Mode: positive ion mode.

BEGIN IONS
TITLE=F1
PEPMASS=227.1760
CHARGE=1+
227.1760 64 C12H23N2O2+ (precursor)
199.1811 19 C11H23N2O+
182.1545 21 C11H20NO+
154.1594 21 C10H20N+
114.0919 12 C6H12NO+
86.0972 100 C5H12N+
END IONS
Composition C12H23N2O2+; not identified further. Possibly formed in the source. Confidence 1.00. Retention 10.3 min.

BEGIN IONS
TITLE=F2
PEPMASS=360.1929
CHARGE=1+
360.1928 51 C19H26N3O4+ (precursor)
336.1315 3
318.1219 12
263.1396 79 C14H19N2O3+
217.1343 10 C13H17N2O+
201.1032 3
195.1134 6 C10H15N2O2+
159.0923 5 C10H11N2+
126.0555 11 C6H8NO2+
116.0711 5 C5H10NO2+
98.0607 6 C5H8NO+
91.0549 5 C7H7+
86.0971 7 C5H12N+
70.0660 100 C4H8N+
END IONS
Composition C19H26N3O4+; not identified further. Possibly formed in the source. Confidence 1.00. Retention 10.5 min.

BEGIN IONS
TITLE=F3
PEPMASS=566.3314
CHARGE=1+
566.3322 6 C26H44N7O7+ (precursor)
538.3355 18 C25H44N7O6+
521.3088 7 C25H41N6O6+
453.2462 44 C20H33N6O6+
425.2523 8 C19H33N6O5+
408.2262 7 C19H30N5O5+
340.1624 42 C14H22N5O5+
339.1659 5
321.1918 5 C15H29O7+
312.1671 12 C13H22N5O4+
243.1090 7 C9H15N4O4+
226.1292 5 C8H20NO6+
226.1198 38 C10H16N3O3+
217.1342 6 C13H17N2O+
211.1450 5 C11H19N2O2+
183.1501 8 C10H19N2O+
154.1590 6 C10H20N+
115.0870 6 C5H11N2O+
101.0716 31 C4H9N2O+
86.0972 17 C5H12N+
84.0452 14 C4H6NO+
70.0660 100 C4H8N+
END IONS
C26H44N7O7+; most likely C26H43N7O7 as [M+H]+. No structure assigned. Class: Carboxylic acids and derivatives. Confidence 0.97. Retention 10.1 min.

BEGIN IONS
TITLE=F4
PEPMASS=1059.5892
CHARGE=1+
530.2989 29
376.2240 7 C20H30N3O4+
302.1502 5
284.1407 3
229.1553 100 C11H21N2O3+
217.1341 3
155.0819 24 C7H11N2O2+
127.0872 17 C6H11N2O+
120.0812 5 C8H10N+
END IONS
Composition C54H79N10O12+; not identified further. Confidence 0.96. Retention 9.3 min.
Structure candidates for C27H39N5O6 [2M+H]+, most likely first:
  CCC(C)C(NC(=O)C1CCCN1C(=O)C(Cc1ccccc1)NC(=O)C1CCCN1C(=O)CN)C(=O)O (0.30)
  CC(C)CC(NC(=O)C1CCCN1C(=O)C(Cc1ccccc1)NC(=O)C1CCCN1C(=O)CN)C(=O)O (0.21)
  other (0.49)

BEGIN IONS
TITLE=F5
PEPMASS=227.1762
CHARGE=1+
227.1760 67 C12H23N2O2+ (precursor)
199.1810 19 C11H23N2O+
182.1546 22 C11H20NO+
181.1341 4
154.1594 22 C10H20N+
116.9865 4
114.0919 14 C6H12NO+
98.9760 7
86.0972 100 C5H12N+
69.0707 4 C5H9+
END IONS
Composition C12H23N2O2+; not identified further. Class: Carboxylic acids and derivatives. Possibly formed in the source. Confidence 1.00. Retention 9.9 min.

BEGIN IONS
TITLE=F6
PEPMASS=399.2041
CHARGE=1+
372.1924 13 C20H26N3O4+
275.1390 4
268.1709 4
257.1294 16 C15H17N2O2+
256.1451 17 C15H18N3O+
229.1340 15 C14H17N2O+
201.1396 24 C13H17N2+
132.0813 11 C9H10N+
129.0551 4 C6H9O3+
128.0712 9 C6H10NO2+
116.0712 77 C5H10NO2+
111.0445 4
109.0767 100 C6H9N2+
101.0604 4
85.1020 3
71.0865 8 C5H11+
70.0661 32 C4H8N+
END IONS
C21H27N4O4+; most likely C21H26N4O4 as [M+H]+. No structure assigned. Class: Carboxylic acids and derivatives. Confidence 0.96. Retention 10.8 min.
Structure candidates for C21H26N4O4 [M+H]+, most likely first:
  N#CCN1CCCC1C(=O)NC(Cc1ccccc1)C(=O)N1CCCC1C(=O)O (in silico) (0.17)
  other (0.83)

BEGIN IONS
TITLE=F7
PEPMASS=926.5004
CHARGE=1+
926.4995 100 C45H68N9O12+ (precursor)
886.7216 6
588.3049 25
583.3270 7 C30H43N6O6+
518.5245 7
470.2421 5
344.1823 60 C15H26N3O6+
339.2054 6 C17H23N8+
326.1714 6 C15H24N3O5+
321.1930 7
245.1290 25 C14H17N2O2+
227.1032 52 C10H15N2O4+
226.1192 46 C10H16N3O3+
217.1340 18 C13H17N2O+
211.1444 8 C11H19N2O2+
199.1082 24 C9H15N2O3+
198.1247 6 C9H16N3O2+
183.1500 17 C10H19N2O+
101.0715 38 C4H9N2O+
86.0971 7 C5H12N+
84.0451 9 C4H6NO+
70.0660 83 C4H8N+
END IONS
C45H68N9O12+; most likely C45H67N9O12 as [M+H]+. No structure assigned. Confidence 0.96. Retention 10.0 min.

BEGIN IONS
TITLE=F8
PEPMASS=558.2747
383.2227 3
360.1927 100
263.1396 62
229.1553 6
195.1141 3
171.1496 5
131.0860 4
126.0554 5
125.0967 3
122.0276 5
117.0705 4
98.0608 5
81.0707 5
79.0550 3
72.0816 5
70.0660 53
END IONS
No confident match or formula. Retention 10.4 min.

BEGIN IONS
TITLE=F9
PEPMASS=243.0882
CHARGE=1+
243.0882 100 C12H11N4O2+ (precursor)
229.0748 1
216.0773 13 C11H10N3O2+
215.1184 2
200.0824 4 C11H10N3O+
198.0672 2 C11H8N3O+
187.1237 1
172.0874 12 C10H10N3+
152.0583 3 C7H8N2O2+•
151.0506 1 C7H7N2O2+
102.0919 1
70.0660 1
END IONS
Best structure, with high confidence: lumichrome, Cc1cc2nc3[nH]c(=O)[nH]c(=O)c3nc2cc1C (C12H10N4O2, [M+H]+). Confidence 0.92. Retention 9.2 min.
Structure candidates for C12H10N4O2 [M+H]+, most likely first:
  lumichrome, Cc1cc2nc3[nH]c(=O)[nH]c(=O)c3nc2cc1C (0.92)
  other (0.08)

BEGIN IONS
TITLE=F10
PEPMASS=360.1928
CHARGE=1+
360.1928 45 C19H26N3O4+ (precursor)
263.1397 73 C14H19N2O3+
245.1289 5 C14H17N2O2+
217.1342 8 C13H17N2O+
195.1135 4 C10H15N2O2+
126.0553 6 C6H8NO2+
120.0813 4 C8H10N+
116.0711 4 C5H10NO2+
98.0608 7 C5H8NO+
91.0550 5 C7H7+
86.0971 4
70.0660 100 C4H8N+
END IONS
Composition C19H26N3O4+; not identified further. Class: Polypeptides. Possibly formed in the source. Confidence 1.00. Retention 10.2 min.

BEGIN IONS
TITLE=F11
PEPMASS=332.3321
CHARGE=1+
332.3319 100 C23H42N+ (precursor)
288.2019 2
240.2692 28 C16H34N+
201.0916 3
148.0872 3
144.0449 5
122.9052 2
119.0863 3 C9H11+
116.0711 3
91.0550 42 C7H7+
90.0553 2
86.0972 5 C5H12N+
84.0813 2 C5H10N+
79.9610 2
70.0659 9 C4H8N+
65.0082 2
58.0660 12 C3H8N+
51.0456 2
END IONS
[M]+ of C23H42N: Benzyl-dimethyl-tetradecylammonium, CCCCCCCCCCCCCC[N+](C)(C)Cc1ccccc1, or an isomer much like it. Class: Benzene and substituted derivatives. Confidence 0.92. Retention 10.6 min.
Structure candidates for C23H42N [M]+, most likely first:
  Benzyl-dimethyl-tetradecylammonium, CCCCCCCCCCCCCC[N+](C)(C)Cc1ccccc1 (0.92)
  other (0.08)

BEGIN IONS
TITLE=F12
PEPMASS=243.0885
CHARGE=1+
243.0884 100 C12H11N4O2+ (precursor)
216.0774 14 C11H10N3O2+
200.0825 4 C11H10N3O+
198.0668 2 C11H8N3O+
190.0980 1
172.0875 13 C10H10N3+
END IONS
Level 2: lumichrome | C12H10N4O2 | [M+H]+ | Cc1cc2nc3[nH]c(=O)[nH]c(=O)c3nc2cc1C. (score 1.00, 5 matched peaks). Retention 9.6 min.

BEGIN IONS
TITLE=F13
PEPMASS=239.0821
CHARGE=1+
239.0822 100 C14H11N2O2+ (precursor)
221.1288 2
221.0849 5
221.0718 1 C14H9N2O+
211.0873 3 C13H11N2O+
207.0558 1 C13H7N2O+
168.0816 3 C12H10N+
162.0556 1 C9H8NO2+
146.0607 1 C9H8NO+
132.9588 1
127.0871 1
118.0657 8 C8H8N+
116.0499 3 C8H6N+
94.0294 26 C5H4NO+
91.0581 1
91.0551 2 C7H7+
89.0607 1
73.0478 4
70.0659 1
69.0707 1
57.0708 1
END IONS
C14H11N2O2+; most likely C14H10N2O2 as [M+H]+. No structure assigned. Confidence 0.90. Retention 9.2 min.
Structure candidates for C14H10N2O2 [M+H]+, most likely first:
  3-benzylpyrrolo[1,2-a]pyrazine-1,4-dione, O=C1N=C(Cc2ccccc2)C(=O)n2cccc21 (0.12)
  other (0.88)

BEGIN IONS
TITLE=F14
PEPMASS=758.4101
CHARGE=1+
533.1793 5
447.3727 6
344.1829 80 C15H26N3O6+
277.2588 6
245.1291 20 C14H17N2O2+
229.1552 6 C11H21N2O3+
229.1187 12 C10H17N2O4+
227.1030 41 C10H15N2O4+
217.1340 22 C13H17N2O+
199.1081 30 C9H15N2O3+
141.1030 5 C7H13N2O+
132.9828 5
86.0975 6 C5H12N+
70.0660 100 C4H8N+
END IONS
C37H56N7O10+; most likely C37H55N7O10 as [M+H]+. No structure assigned. Confidence 0.96. Retention 9.9 min.
Structure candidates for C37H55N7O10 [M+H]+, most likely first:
  CC(NC(=O)C(N)C(C)C)C(=O)N1CCCC1C(=O)NC(Cc1ccccc1)C(=O)N1CCCC1C(=O)NC(CCC(=O)O)C(=O)NC(C(=O)O)C(C)C (in silico) (0.19)
  other (0.81)

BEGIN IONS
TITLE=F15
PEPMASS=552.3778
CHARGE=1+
552.3784 13 C28H50N5O6+ (precursor)
439.2927 44 C22H39N4O5+
439.1971 9
342.2400 15 C17H32N3O4+
342.1432 4
324.2289 4 C17H30N3O3+
308.1977 8 C16H26N3O3+
245.1870 5 C12H25N2O3+
229.1554 22 C11H21N2O3+
211.1448 48 C11H19N2O2+
195.1136 4
183.1498 47 C10H19N2O+
126.0555 7 C6H8NO2+
98.0607 9 C5H8NO+
86.0972 35 C5H12N+
70.0660 100 C4H8N+
END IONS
C28H50N5O6+; most likely C28H49N5O6 as [M+H]+. No structure assigned. Confidence 0.96. Retention 9.8 min.
Structure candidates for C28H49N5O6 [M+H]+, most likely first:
  CC(C)CC(N)C(=O)N1CCCC1C(=O)NC(CC(C)C)C(=O)N1CCCC1C(=O)NC(CC(C)C)C(=O)O (0.22)
  CCC(C)C(N)C(=O)N1CCCC1C(=O)NC(C(=O)N1CCCC1C(=O)NC(C(=O)O)C(C)CC)C(C)CC (in silico) (0.14)
  other (0.64)

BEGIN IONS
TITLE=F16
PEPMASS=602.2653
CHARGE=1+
360.1918 14 C11H30N5O6S+
340.1335 18 C15H22N3O4S+
264.1426 3
263.1399 4
245.1289 16 C14H17N2O2+
229.1551 12 C11H21N2O3+
217.1341 49 C13H17N2O+
167.0820 3
116.0713 18 C5H10NO2+
70.0660 100 C4H8N+
END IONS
C29H40N5O7S+; most likely C29H39N5O7S as [M+H]+. No structure assigned. Class: Polypeptides. Confidence 0.98. Retention 10.6 min.
Structure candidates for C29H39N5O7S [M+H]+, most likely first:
  CSCCC(NC(=O)C1CCC(=O)N1)C(=O)N1CCCC1C(=O)NC(Cc1ccccc1)C(=O)N1CCCC1C(=O)O (in silico) (0.21)
  other (0.79)

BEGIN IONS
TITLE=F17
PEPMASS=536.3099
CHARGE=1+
326.2082 100 C16H28N3O4+
229.1553 80 C11H21N2O3+
195.1137 4 C10H15N2O2+
183.1134 4
126.0555 8 C6H8NO2+
98.0607 4 C5H8NO+
86.0971 5 C5H12N+
70.0660 88 C4H8N+
END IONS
C26H42N5O7+; most likely C26H41N5O7 as [M+H]+. No structure assigned. Class: Polypeptides. Confidence 1.00. Retention 11.0 min.
Structure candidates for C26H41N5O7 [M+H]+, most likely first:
  CC(C)CC(NC(=O)C1CCCN1C(=O)C1CCCN1C(=O)C(NC(=O)C1CCC(=O)N1)C(C)C)C(=O)O (in silico) (0.08)
  CCC(C)C(NC(=O)C1CCCN1C(=O)C1CCCN1C(=O)C(NC(=O)C1CCC(=O)N1)C(C)C)C(=O)O (in silico) (0.05)
  other (0.87)

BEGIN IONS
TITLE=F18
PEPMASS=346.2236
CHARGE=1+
328.2126 17 C17H30NO5+
310.2019 18 C17H28NO4+
282.2069 4 C16H28NO3+
223.1697 15 C14H23O2+
215.1435 9 C15H19O+
195.1749 5 C13H23O+
157.1018 4
153.1278 4
135.1171 6 C10H15+
133.1016 4
113.0603 4
109.1018 4
106.0505 100 C3H8NO3+
95.0863 7 C7H11+
93.0708 4
88.0401 14 C3H6NO2+
85.0655 4 C5H9O+
81.0706 8 C6H9+
71.0500 4
70.0660 7 C4H8N+
69.0708 4
60.0453 36 C2H6NO+
END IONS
C17H32NO6+; most likely C17H31NO6 as [M+H]+. No structure assigned. Confidence 0.99. Retention 11.1 min.
Structure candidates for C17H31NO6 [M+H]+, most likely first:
  O=C(O)CCCCCCCCCCCCC(=O)NC(CO)C(=O)O (0.44)
  O=C(CCCO)CCCCCCCCCC(=O)NC(CO)C(=O)O (in silico) (0.03)
  O=C(CCCCO)CCCCCCCCC(=O)NC(CO)C(=O)O (in silico) (0.03)
  other (0.50)

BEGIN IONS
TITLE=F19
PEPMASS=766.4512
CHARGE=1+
407.2673 10 C21H35N4O4+
360.1926 100 C19H26N3O4+
308.1978 18 C16H26N3O3+
263.1399 41 C14H19N2O3+
209.1290 37 C11H17N2O2+
181.1343 10 C10H17N2O+
70.0660 32 C4H8N+
END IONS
C40H60N7O8+; most likely C40H59N7O8 as [M+H]+. No structure assigned. Confidence 0.95. Retention 12.1 min.

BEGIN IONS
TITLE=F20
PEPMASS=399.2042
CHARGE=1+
372.1926 14 C20H26N3O4+
275.1399 7 C15H19N2O3+
257.1292 21 C15H17N2O2+
256.1451 19 C15H18N3O+
229.1342 8 C14H17N2O+
201.1393 24 C13H17N2+
132.0812 13 C9H10N+
128.0710 12 C6H10NO2+
120.0814 6 C8H10N+
116.0711 88 C5H10NO2+
111.0445 3
109.0766 100 C6H9N2+
84.0817 4
70.0660 30 C4H8N+
END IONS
C21H27N4O4+; most likely C21H26N4O4 as [M+H]+. No structure assigned. Confidence 0.98. Retention 10.5 min.
Structure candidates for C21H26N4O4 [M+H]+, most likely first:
  N#CCN1CCCC1C(=O)NC(Cc1ccccc1)C(=O)N1CCCC1C(=O)O (in silico) (0.17)
  other (0.83)

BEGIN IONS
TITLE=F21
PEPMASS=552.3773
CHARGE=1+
552.3774 19 C28H50N5O6+ (precursor)
439.2928 6 C22H39N4O5+
342.2397 11 C17H32N3O4+
324.2295 14 C17H30N3O3+
229.1553 100 C11H21N2O3+
211.1448 44 C11H19N2O2+
183.1498 30 C10H19N2O+
98.0607 4
86.0972 32 C5H12N+
70.0660 90 C4H8N+
END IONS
C28H50N5O6+; most likely C28H49N5O6 as [M+H]+. No structure assigned. Class: Carboxylic acids and derivatives. Confidence 0.99. Retention 10.2 min.
Structure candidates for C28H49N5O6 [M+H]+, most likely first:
  CC(C)CC(N)C(=O)N1CCCC1C(=O)NC(CC(C)C)C(=O)N1CCCC1C(=O)NC(CC(C)C)C(=O)O (0.22)
  CCC(C)C(N)C(=O)N1CCCC1C(=O)NC(C(=O)N1CCCC1C(=O)NC(C(=O)O)C(C)CC)C(C)CC (in silico) (0.14)
  other (0.64)

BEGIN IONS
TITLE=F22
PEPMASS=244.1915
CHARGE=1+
244.1914 47 C13H26NO3+ (precursor)
226.1808 32 C13H24NO2+
217.0809 7
184.1338 3
173.0910 6
156.1024 14 C8H14NO2+
130.1232 100 C7H16NO+
113.0967 63 C7H13O+
112.1127 5 C7H14N+
95.0863 11 C7H11+
70.0661 3
69.0708 10 C5H9+
END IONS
C13H26NO3+; most likely C13H25NO3 as [M+H]+. No structure assigned. Confidence 0.98. Retention 9.7 min.
Structure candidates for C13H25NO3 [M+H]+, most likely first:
  6-hydroxy-N-(6-oxoheptyl)hexanamide, CC(=O)CCCCCNC(=O)CCCCCO (0.50)
  other (0.50)

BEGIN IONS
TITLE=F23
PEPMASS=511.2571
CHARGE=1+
380.1618 7 C21H22N3O4+
283.1293 7 C13H19N2O5+
283.1084 39 C16H15N2O3+
255.1135 100 C15H15N2O2+
229.1554 14 C11H21N2O3+
227.1185 70 C14H15N2O+
130.0654 9 C9H8N+
116.0712 7 C5H10NO2+
70.0660 37 C4H8N+
END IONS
C27H35N4O6+; most likely C27H34N4O6 as [M+H]+. No structure assigned. Confidence 0.96. Retention 11.2 min.

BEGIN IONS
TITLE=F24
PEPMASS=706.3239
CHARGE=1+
635.2693 4
529.8478 3
428.2150 100 C18H30N5O7+
377.4535 3
331.1617 18 C13H23N4O6+
323.1717 7 C14H27O8+
312.0160 3
279.1165 4
251.1213 6
226.1191 7 C10H16N3O3+
216.0986 7 C8H14N3O4+
195.1128 4 C10H15N2O2+
184.8921 3
168.9890 3
115.0872 4
86.0972 7 C5H12N+
70.0660 35 C4H8N+
END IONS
C32H48N7O9S+; most likely C32H47N7O9S as [M+H]+. No structure assigned. Confidence 0.93. Retention 9.2 min.
Structure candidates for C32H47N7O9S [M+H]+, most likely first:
  CSCCC(NC(=O)C(N)Cc1ccccc1)C(=O)N1CCCC1C(=O)N1CCCC1C(=O)NC(CCC(N)=O)C(=O)NC(CO)C(=O)O (in silico) (0.08)
  CSCCC(N)C(=O)NC(Cc1ccccc1)C(=O)N1CCCC1C(=O)N1CCCC1C(=O)NC(CCC(N)=O)C(=O)NC(CO)C(=O)O (in silico) (0.04)
  other (0.88)

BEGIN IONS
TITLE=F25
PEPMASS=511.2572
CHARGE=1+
380.1622 8 C21H22N3O4+
283.1085 31 C16H15N2O3+
255.1135 100 C15H15N2O2+
229.1552 18 C11H21N2O3+
227.1186 56 C14H15N2O+
188.0713 4
130.0656 8 C9H8N+
116.0712 6 C5H10NO2+
70.0660 36 C4H8N+
END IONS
C27H35N4O6+; most likely C27H34N4O6 as [M+H]+. No structure assigned. Confidence 0.96. Retention 10.9 min.

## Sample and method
Organism or sample type: Bacillus amyloliquefaciens
MS platform: Q Exactive
Preparation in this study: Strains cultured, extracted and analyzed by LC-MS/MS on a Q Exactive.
Strain: GZYCT-4
Project: Tiny Earth JGI strains Batch 1
Tags: Tiny Earth, JGI, Antibiotic Discovery
